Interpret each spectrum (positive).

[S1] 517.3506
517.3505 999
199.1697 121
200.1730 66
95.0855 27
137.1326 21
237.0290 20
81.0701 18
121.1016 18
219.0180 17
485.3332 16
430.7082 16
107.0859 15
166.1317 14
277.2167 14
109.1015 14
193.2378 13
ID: Composition C29H50NaO6+; not identified further. Another ion of the same compound would help confirm this. Retention 742 s.
Peak formulas, by exact mass: 517.3505: C29H50NaO6+ (precursor) | 277.2167: C18H29O2+ | 199.1697: C12H23O2+ | 137.1326: C10H17+ | 121.1016: C9H13+ | 109.1015: C8H13+ | 107.0859: C8H11+ | 95.0855: C7H11+ | 81.0701: C6H9+

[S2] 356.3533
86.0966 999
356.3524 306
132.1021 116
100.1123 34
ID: C22H46NO2+; most likely C22H45NO2 as [M+H]+. No structure assigned. Class: Carboxylic acids and derivatives. Retention 768 s.
Peak formulas, by exact mass: 356.3524: C22H46NO2+ (precursor) | 132.1021: C6H14NO2+ | 86.0966: C5H12N+

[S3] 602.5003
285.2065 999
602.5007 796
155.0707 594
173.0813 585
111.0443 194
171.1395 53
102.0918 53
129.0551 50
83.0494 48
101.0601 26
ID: Formula only (level 4): ion C34H68NO7+; adduct uncertain. Retention 782 s.
Peak formulas, by exact mass: 602.5007: C34H68NO7+ (precursor) | 285.2065: C16H29O4+ | 173.0813: C8H13O4+ | 155.0707: C8H11O3+ | 129.0551: C6H9O3+ | 111.0443: C6H7O2+ | 83.0494: C5H7O+

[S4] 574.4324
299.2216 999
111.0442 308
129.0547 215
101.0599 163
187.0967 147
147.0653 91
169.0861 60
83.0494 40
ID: C31H60NO8+; most likely C31H56O8 as [M+NH4]+. No structure assigned. Retention 711 s.
Peak formulas, by exact mass: 299.2216: C17H31O4+ | 187.0967: C9H15O4+ | 169.0861: C9H13O3+ | 147.0653: C6H11O4+ | 129.0547: C6H9O3+ | 111.0442: C6H7O2+ | 101.0599: C5H9O2+

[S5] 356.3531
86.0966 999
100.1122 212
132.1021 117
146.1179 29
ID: C22H46NO2+; most likely C22H45NO2 as [M+H]+. No structure assigned. Class: Carboxylic acids and derivatives. Retention 747 s.
Peak formulas, by exact mass: 132.1021: C6H14NO2+ | 100.1122: C6H14N+ | 86.0966: C5H12N+

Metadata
Source given for the study: environmental samples
Mass spectrometer: Q Exactive
Study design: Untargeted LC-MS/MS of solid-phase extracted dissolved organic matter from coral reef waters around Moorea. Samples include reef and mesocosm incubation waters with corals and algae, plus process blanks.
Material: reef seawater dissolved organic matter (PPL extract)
Extract: solid-phase extraction (PPL)
Setting: coral reef, Moorea
Data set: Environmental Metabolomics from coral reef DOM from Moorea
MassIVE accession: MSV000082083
